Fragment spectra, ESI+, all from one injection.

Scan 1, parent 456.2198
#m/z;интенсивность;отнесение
84.0440;9;C4H6NO+
115.0388;13;C5H7O3+
132.0654;9;C5H10NO3+
144.0653;21;C6H10NO3+
145.0973;7;C6H13N2O2+
162.0759;43;C6H12NO4+
163.1076;60;C6H15N2O3+
174.0760;9;C7H12NO4+
175.1081;8;C7H15N2O3+
187.1076;28;C8H15N2O3+
205.1187;7;C8H17N2O4+
216.0872;8;C9H14NO5+
234.0976;11;C9H16NO6+
240.0873;9;C11H14NO5+
241.1185;67;C11H17N2O4+
258.0971;19;
259.1291;80;C11H19N2O5+
276.1086;46;C11H18NO7+
277.1400;100;C11H21N2O6+
294.1191;14;C11H20NO8+
295.1506;48;C11H23N2O7+
456.2194;7;precursor
-> Ion C17H34N3O11+, likely [M+H]+ of C17H33N3O11; structure open. Observed at 0.6 min.

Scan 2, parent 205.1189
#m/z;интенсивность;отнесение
55.0542;11;C4H7+
56.0494;21;C3H6N+
60.0443;53;C2H6NO+
68.0494;100;C4H6N+
69.0334;19;C4H5O+
70.0650;19;C4H8N+
72.0444;11;C3H6NO+
80.0493;23;C5H6N+
82.0651;37;C5H8N+
83.0604;21;C4H7N2+
84.0443;56;C4H6NO+
85.0282;17;C4H5O2+
86.0598;23;C4H8NO+
94.0286;17;C5H4NO+
98.0599;21;C5H8NO+
99.0550;13;C4H7N2O+
102.0549;17;C4H8NO2+
106.0652;11;C7H8N+ (CH9NO4 lost)
110.0600;48;C6H8NO+ (C2H9NO3 lost)
120.0808;52;
126.0551;15;C6H8NO2+ (C2H9NO2 lost)
187.1082;24;C8H15N2O3+ (H2O lost)
-> The ion is C8H17N2O4+. Observed at 0.6 min.

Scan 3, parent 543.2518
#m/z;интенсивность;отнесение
84.0444;2;
142.0501;2;
144.0656;5;C6H10NO3+
162.0761;19;C6H12NO4+
163.1079;40;C6H15N2O3+
187.1080;5;C8H15N2O3+
202.0713;4;
203.1028;6;C8H15N2O4+
204.0869;3;
205.1186;12;C8H17N2O4+
220.0819;10;C8H14NO6+
221.1135;100;C8H17N2O5+
227.1029;5;C10H15N2O4+
245.1136;7;C10H17N2O5+
263.1241;22;C10H19N2O6+
324.1767;4;
382.1829;19;C14H28N3O9+
543.2512;2;precursor
-> Ion C20H39N4O13+, likely [M+H]+ of C20H38N4O13; structure open. Observed at 0.6 min.

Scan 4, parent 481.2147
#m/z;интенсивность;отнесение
84.0444;11;C4H6NO+
102.0548;8;C4H8NO2+
115.0389;5;C5H7O3+
130.0500;7;C5H8NO3+
144.0657;9;C6H10NO3+
145.0970;10;C6H13N2O2+
148.0605;10;C5H10NO4+
157.0610;8;C6H9N2O3+
162.0761;19;C6H12NO4+
163.1078;100;C6H15N2O3+
173.0923;12;C7H13N2O3+
175.0714;27;C6H11N2O4+
191.1026;6;C7H15N2O4+
271.1291;5;C12H19N2O5+
289.1397;7;C12H21N2O6+
301.1037;9;C12H17N2O7+
302.1350;8;C12H20N3O6+
319.1138;44;C12H19N2O8+
320.1455;81;C12H22N3O7+
324.1757;7;C12H26N3O7+
334.1612;8;C13H24N3O7+
481.2133;13;precursor
-> Ion C18H33N4O11+, likely [M+H]+ of C18H32N4O11; structure open. Observed at 0.7 min.

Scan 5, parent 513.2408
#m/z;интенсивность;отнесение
84.0446;5;C4H6NO+
97.0288;3;
115.0391;6;C5H7O3+
127.0390;2;
144.0656;16;C6H10NO3+
145.0972;6;C6H13N2O2+
154.0495;4;
162.0761;59;C6H12NO4+
163.1078;90;C6H15N2O3+
173.0927;10;C7H13N2O3+
187.1080;4;
190.0710;10;C7H12NO5+
191.1026;100;C7H15N2O4+
204.0874;2;
205.1182;6;C8H17N2O4+
233.1132;27;C9H17N2O5+
289.1394;5;C12H21N2O6+
307.1500;4;C12H23N2O7+
334.1591;5;
352.1704;41;C13H26N3O8+
394.1819;4;C15H28N3O9+
513.2350;4;precursor
-> Ion C19H37N4O12+, likely [M+H]+ of C19H36N4O12; structure open. Observed at 0.7 min.

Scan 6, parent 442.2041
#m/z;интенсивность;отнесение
84.0445;2;
115.0391;7;C5H7O3+
136.0606;4;C4H10NO4+
144.0656;14;C6H10NO3+
145.0973;11;C6H13N2O2+
162.0762;34;C6H12NO4+
163.1079;100;C6H15N2O3+
245.1137;3;
263.1241;10;C10H19N2O6+
280.1032;5;C10H18NO8+
281.1348;24;C10H21N2O7+
-> Ion C16H32N3O11+, likely [M+H]+ of C16H31N3O11; structure open. Class: Organooxygen compounds. Observed at 0.7 min.

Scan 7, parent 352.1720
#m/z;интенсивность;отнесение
68.0496;4;
73.0286;2;
84.0445;4;
97.0285;4;
98.0603;2;
110.0603;8;C6H8NO+
115.0392;31;C5H7O3+
126.0553;6;C6H8NO2+
127.0391;3;
144.0658;55;C6H10NO3+
145.0974;21;C6H13N2O2+
162.0764;100;C6H12NO4+
163.1081;21;C6H15N2O3+
173.0925;22;C7H13N2O3+
191.1030;62;C7H15N2O4+
-> Ion C13H26N3O8+, likely [M+H]+ of C13H25N3O8; structure open. Class: Organooxygen compounds. Observed at 0.7 min.

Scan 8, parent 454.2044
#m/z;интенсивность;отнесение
84.0443;8;C4H6NO+
90.0549;7;C3H8NO2+
96.0443;8;C5H6NO+
102.0546;8;C4H8NO2+
115.0387;7;C5H7O3+
116.0706;7;C5H10NO2+
142.0497;11;C6H8NO3+
144.0653;11;C6H10NO3+
156.0653;18;C7H10NO3+
162.0761;20;C6H12NO4+
163.1078;45;C6H15N2O3+
187.1081;11;C8H15N2O3+
202.0714;13;C8H12NO5+
205.1187;24;C8H17N2O4+
217.1185;13;C9H17N2O4+
220.0820;16;C8H14NO6+
221.1134;14;C8H17N2O5+
234.0979;10;C9H16NO6+
235.1293;100;C9H19N2O5+
274.0933;9;C11H16NO7+
275.1243;17;C11H19N2O6+
293.1351;80;C11H21N2O7+
-> Ion C17H32N3O11+, likely [M+H]+ of C17H31N3O11; structure open. Observed at 0.7 min.
Ranked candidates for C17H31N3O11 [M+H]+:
  3''-Oxogentamicin A2, NC1CC(N)C(OC2OC(CO)C(O)C(O)C2N)C(O)C1OC1OCC(O)C(=O)C1O, p=0.13
  something else, p=0.87

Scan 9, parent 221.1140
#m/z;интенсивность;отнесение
56.0494;23;C3H6N+
60.0443;24;C2H6NO+
68.0494;78;C4H6N+
69.0334;16;C4H5O+
70.0651;16;C4H8N+
72.0443;13;C3H6NO+
72.0807;100;C4H10N+
76.0392;26;C2H6NO2+
82.0651;17;C5H8N+
84.0443;61;C4H6NO+
84.0808;13;C5H10N+
85.0283;37;C4H5O2+
94.0649;14;C6H8N+
96.0444;35;C5H6NO+
102.0549;41;C4H8NO2+
110.0601;26;C6H8NO+
114.0551;14;C5H8NO2+
126.0549;12;C6H8NO2+ (C2H9NO3 lost)
142.0500;25;C6H8NO3+ (C2H9NO2 lost)
175.1082;18;C7H15N2O3+ (CH2O2 lost)
203.1031;15;C8H15N2O4+ (H2O lost)
221.1138;21;precursor
-> The ion is C8H17N2O5+. Observed at 0.7 min.

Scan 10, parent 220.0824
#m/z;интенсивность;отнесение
56.0494;19;C3H6N+
57.0335;16;C3H5O+
60.0443;19;C2H6NO+
68.0494;32;C4H6N+
69.0334;100;C4H5O+
70.0650;18;C4H8N+
72.0443;27;C3H6NO+
76.0392;40;C2H6NO2+
80.0494;23;C5H6N+
81.0334;22;C5H5O+
84.0444;32;C4H6NO+
85.0283;37;C4H5O2+
88.0392;20;C3H6NO2+
96.0444;55;C5H6NO+
97.0284;64;C5H5O2+
98.0600;31;C5H8NO+
110.0601;14;C6H8NO+
114.0550;15;C5H8NO2+
126.0551;18;C6H8NO2+ (C2H6O4 lost)
127.0391;17;C6H7O3+ (C2H7NO3 lost)
130.0501;14;C5H8NO3+ (C3H6O3 lost)
142.0501;42;C6H8NO3+ (C2H6O3 lost)
-> The ion is C8H14NO6+. Observed at 0.7 min.

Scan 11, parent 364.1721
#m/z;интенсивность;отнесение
68.0492;13;C4H6N+
84.0442;21;C4H6NO+
85.0283;6;C4H5O2+
96.0445;6;C5H6NO+
98.0599;7;C5H8NO+
102.0549;10;C4H8NO2+
110.0597;12;C6H8NO+
114.0551;7;C5H8NO2+
126.0550;14;C6H8NO2+
140.0706;9;C7H10NO2+
144.0656;22;C6H10NO3+
145.0970;7;C6H13N2O2+
156.0654;7;C7H10NO3+
157.0972;22;C7H13N2O2+
158.0812;6;C7H12NO3+
162.0761;27;C6H12NO4+
163.1078;16;C6H15N2O3+
174.0765;11;C7H12NO4+
175.1078;100;C7H15N2O3+
203.1029;21;C8H15N2O4+
221.1138;12;C8H17N2O5+
364.1723;19;precursor
-> Ion formula probably C14H26N3O8+. Observed at 0.7 min.

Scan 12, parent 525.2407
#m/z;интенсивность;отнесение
84.0444;5;C4H6NO+
126.0556;3;
144.0655;7;C6H10NO3+
162.0762;14;C6H12NO4+
163.1079;6;C6H15N2O3+
175.1079;26;C7H15N2O3+
185.0926;2;
199.1077;3;
217.1168;4;
244.1302;3;
328.1502;7;C14H22N3O6+
346.1611;16;C14H24N3O7+
364.1716;100;C14H26N3O8+
370.1605;3;
388.1725;17;C16H26N3O8+
406.1826;12;C16H28N3O9+
525.2386;3;precursor
-> The ion is C20H37N4O12+. This ion alone may not settle the call. Observed at 0.7 min.

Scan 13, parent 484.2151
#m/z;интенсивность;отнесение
68.0498;4;C4H6N+
84.0445;9;C4H6NO+
106.0501;6;C3H8NO3+
115.0393;6;C5H7O3+
126.0556;3;
127.0395;4;C6H7O3+
144.0658;13;C6H10NO3+
145.0974;6;C6H13N2O2+
162.0763;41;C6H12NO4+
163.1080;100;C6H15N2O3+
187.1084;21;C8H15N2O3+
204.0872;4;
205.1187;44;C8H17N2O4+
232.0823;7;C9H14NO6+
235.1295;25;C9H19N2O5+
241.1199;4;
250.0925;6;C9H16NO7+
259.1280;3;
287.1231;3;
305.1352;15;C12H21N2O7+
323.1455;23;C12H23N2O8+
324.1769;12;C12H26N3O7+
-> Ion C18H34N3O12+, likely [M+H]+ of C18H33N3O12; structure open. Class: Organooxygen compounds. Observed at 0.7 min.

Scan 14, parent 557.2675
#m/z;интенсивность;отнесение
80.9514;2;
84.0440;2;
90.9763;3;
116.0700;2;
144.0656;3;
162.0761;10;C6H12NO4+
163.1075;10;C6H15N2O3+
182.0819;2;
205.1190;2;
216.9248;2;
217.1184;5;C9H17N2O4+
234.0963;2;
235.1292;100;C9H19N2O5+
238.9033;2;
241.1188;6;C11H17N2O4+
259.1289;10;C11H19N2O5+
277.1398;20;C11H21N2O6+
396.1995;13;
-> Ion C21H41N4O13+, likely [M+H]+ of C21H40N4O13; structure open. Observed at 0.7 min.

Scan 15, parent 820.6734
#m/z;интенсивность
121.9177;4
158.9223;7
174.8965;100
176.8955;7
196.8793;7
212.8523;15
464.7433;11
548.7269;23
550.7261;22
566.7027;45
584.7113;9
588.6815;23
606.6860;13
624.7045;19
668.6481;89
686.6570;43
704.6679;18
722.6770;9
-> Unassigned. Observed at 0.8 min.

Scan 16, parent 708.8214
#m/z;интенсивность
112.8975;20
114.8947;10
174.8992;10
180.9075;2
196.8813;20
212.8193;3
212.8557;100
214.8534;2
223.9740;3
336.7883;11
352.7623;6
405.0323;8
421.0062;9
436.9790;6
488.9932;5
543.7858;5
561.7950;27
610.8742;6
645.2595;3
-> Unassigned. Observed at 0.8 min.

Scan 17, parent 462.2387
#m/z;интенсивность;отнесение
70.0652;27;C4H8N+
84.0808;23;C5H10N+
101.1074;4;
127.0868;15;C6H11N2O+
129.1024;51;C6H13N2O+
130.0863;6;C6H12NO2+
138.0551;21;C7H8NO2+
147.1130;15;C6H15N2O2+
155.0815;4;C7H11N2O2+
191.0852;27;
202.0534;4;
209.1291;4;
212.1399;3;
219.0802;14;
226.1556;21;C11H20N3O2+
244.0798;11;C14H14NOS+
244.1660;100;C11H22N3O3+
245.0829;11;
283.1772;3;
315.2039;3;
398.2404;13;C18H32N5O5+ (CH4OS lost)
462.2387;20;precursor
-> Ion C19H36N5O6S+, likely [M+H]+ of C19H35N5O6S; structure open. Observed at 0.8 min.
Ranked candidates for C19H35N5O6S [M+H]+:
  CC(NC(=O)C(N)CCS(C)=O)C(=O)N1CCCC1C(=O)NC(CCCCN)C(=O)O (in silico), p=0.11
  something else, p=0.89

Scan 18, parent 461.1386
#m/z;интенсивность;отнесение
222.0395;3;
226.0709;11;C10H12NO5+
240.0505;19;C10H10NO6+
244.0375;2;
244.0518;3;
244.0818;100;C10H14NO6+
461.1432;9;precursor
-> Ion C16H26N2NaO12+, likely [M+Na]+ of C16H26N2O12; structure open. Class: Organooxygen compounds. Observed at 0.8 min.

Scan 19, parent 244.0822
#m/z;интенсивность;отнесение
55.0179;5;C3H3O+
57.0335;3;
68.0494;7;C4H6N+
69.0334;16;C4H5O+
70.0651;45;C4H8N+
81.0335;80;C5H5O+
84.0444;34;C4H6NO+
84.0808;22;C5H10N+
85.0284;18;C4H5O2+
95.0128;5;C5H3O2+
96.0444;6;C5H6NO+
97.0285;100;C5H5O2+
106.0652;10;C7H8N+
108.0810;3;
114.0551;11;C5H8NO2+
130.0502;7;C5H8NO3+
134.0603;38;C8H8NO+
136.0759;7;C8H10NO+
152.0710;7;C8H10NO2+ (C2H4O4 lost)
162.0553;16;C9H8NO2+ (CH6O4 lost)
164.0712;4;
180.0661;33;C9H10NO3+ (CH2O2 + H2O lost)
-> The ion is C10H14NO6+. Class: Carboxylic acids and derivatives. Co-elutes with scan 18, which gives this ion as a fragment: possibly formed in the source. Observed at 0.9 min.

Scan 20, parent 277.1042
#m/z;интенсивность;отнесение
56.0494;3;C3H6N+
84.0442;100;C4H6NO+
85.0282;3;C4H5O2+
102.0548;20;C4H8NO2+ (piece *CCC(N)C(=O)O)
130.0499;42;C5H8NO3+ (piece *C(=O)CCC(N)C(=O)O)
148.0605;22;C5H10NO4+ (piece *NC(CCC(=O)O)C(=O)O)
168.0659;5;C8H10NO3+
-> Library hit: .gamma.-Glutamyl-L-glutamic Acid; C10H16N2O7; [M+H]+; NC(CCC(=O)NC(CCC(=O)O)C(=O)O)C(=O)O. Observed at 0.9 min.

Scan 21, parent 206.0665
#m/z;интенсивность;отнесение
53.0385;2;
56.0495;4;
57.0335;4;
68.0494;100;C4H6N+
70.0651;2;
76.0392;4;
84.0444;82;C4H6NO+
85.0284;16;C4H5O2+
85.0478;9;
96.0444;53;C5H6NO+
114.0551;95;C5H8NO2+ (C2H4O4 lost)
115.0585;2;
142.0502;50;C6H8NO3+ (CH2O2 + H2O lost)
160.0609;9;C6H10NO4+ (CH2O2 lost)
-> Ion C7H12NO6+, likely [M+H]+ of C7H11NO6; structure open. Class: Carboxylic acids and derivatives. Observed at 0.9 min.
Ranked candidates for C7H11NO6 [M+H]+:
  2-(carboxymethylamino)pentanedioic acid, O=C(O)CCC(NCC(=O)O)C(=O)O, p=0.49
  something else, p=0.51

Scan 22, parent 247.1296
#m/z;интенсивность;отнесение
55.0542;15;C4H7+
56.0495;4;
70.0651;13;C4H8N+
72.0807;100;C4H10N+
84.0444;18;C4H6NO+
84.0808;57;C5H10N+
86.0964;4;C5H12N+
87.0440;3;
87.0553;7;C3H7N2O+
97.0397;15;C4H5N2O+
100.0393;3;
101.0233;5;C4H5O3+
102.0550;4;C4H8NO2+
110.0714;3;
120.0809;3;
129.1024;7;C6H13N2O+
130.0501;8;C5H8NO3+
130.0865;8;C6H12NO2+
138.0552;3;
144.0771;6;
148.0607;8;C5H10NO4+ (C5H9NO lost)
161.0713;5;C9H9N2O+ (CH10O4 lost)
-> Ion C10H19N2O5+, likely [M+H]+ of C10H18N2O5; structure open. Class: Carboxylic acids and derivatives. Observed at 0.9 min.
Ranked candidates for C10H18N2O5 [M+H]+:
  Val-Glu, CC(C)C(N)C(=O)NC(CCC(=O)O)C(=O)O, p=0.30
  gamma-glutamylvaline, CC(C)C(NC(=O)CCC(N)C(=O)O)C(=O)O, p=0.07
  something else, p=0.63

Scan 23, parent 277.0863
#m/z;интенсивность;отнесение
56.0495;25;C3H6N+
70.0651;3;
74.0237;8;C2H4NO2+
75.0263;4;C3H7S+
84.0444;100;C4H6NO+
84.0808;2;
102.0549;13;C4H8NO2+
130.0500;40;C5H8NO3+
139.0867;4;
148.0605;7;C5H10NO4+
166.0534;8;C5H12NO3S+
167.0817;15;C8H11N2O2+
195.0767;18;C9H11N2O3+ (CH6O2S lost)
213.0873;39;C9H13N2O4+ (CH4OS lost)
-> The ion is C10H17N2O5S+. Observed at 0.9 min.

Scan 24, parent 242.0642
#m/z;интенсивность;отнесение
56.0493;4;
57.0334;14;C3H5O+
69.0697;12;C5H9+
70.0650;12;C4H8N+
72.0806;4;C4H10N+
84.0442;31;C4H6NO+
84.0806;14;C5H10N+
85.0282;75;C4H5O2+
86.0962;100;C5H12N+
95.0239;5;
110.0711;5;
112.0392;100;C5H6NO2+
112.0502;15;
113.0345;12;
129.1022;6;
131.0340;4;
131.1181;3;
150.0664;31;
178.0617;12;
196.0722;10;
224.0674;4;
242.0667;4;
-> Ion C8H13NNaO6+, likely [M+Na]+ of C8H13NO6; structure open. Class: Carboxylic acids and derivatives. This ion alone may not settle the call. Observed at 0.9 min.

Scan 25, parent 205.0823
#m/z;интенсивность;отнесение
56.0495;16;C3H6N+
58.0287;3;
60.0444;3;
70.0651;8;C4H8N+
72.0807;3;
75.0553;10;C2H7N2O+
81.0447;5;C4H5N2+
82.0287;13;C4H4NO+
84.0444;100;C4H6NO+
84.0807;3;
85.0284;8;C4H5O2+
98.0601;6;C5H8NO+
102.0550;15;C4H8NO2+
113.0710;20;C5H9N2O+ (C2H4O4 lost)
114.0551;25;C5H8NO2+ (C2H5NO3 lost)
120.0809;6;
127.0505;2;
130.0501;11;C5H8NO3+ (C2H5NO2 lost)
141.0660;5;C6H9N2O2+ (CH2O2 + H2O lost)
159.0769;7;C6H11N2O3+ (CH2O2 lost)
187.0720;3;
205.0825;4;precursor
-> Ion C7H13N2O5+, likely [M+H]+ of C7H12N2O5; structure open. Observed at 0.9 min.

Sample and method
Organism or sample type: Escherichia coli
Acquired on: Orbitrap ID-X
Study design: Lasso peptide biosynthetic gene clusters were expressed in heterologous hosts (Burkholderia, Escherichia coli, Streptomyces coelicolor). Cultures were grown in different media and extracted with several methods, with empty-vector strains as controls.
Extract: XAD resin
Medium: M20
Method: Orbitrap ID-X LC-MS/MS
Title: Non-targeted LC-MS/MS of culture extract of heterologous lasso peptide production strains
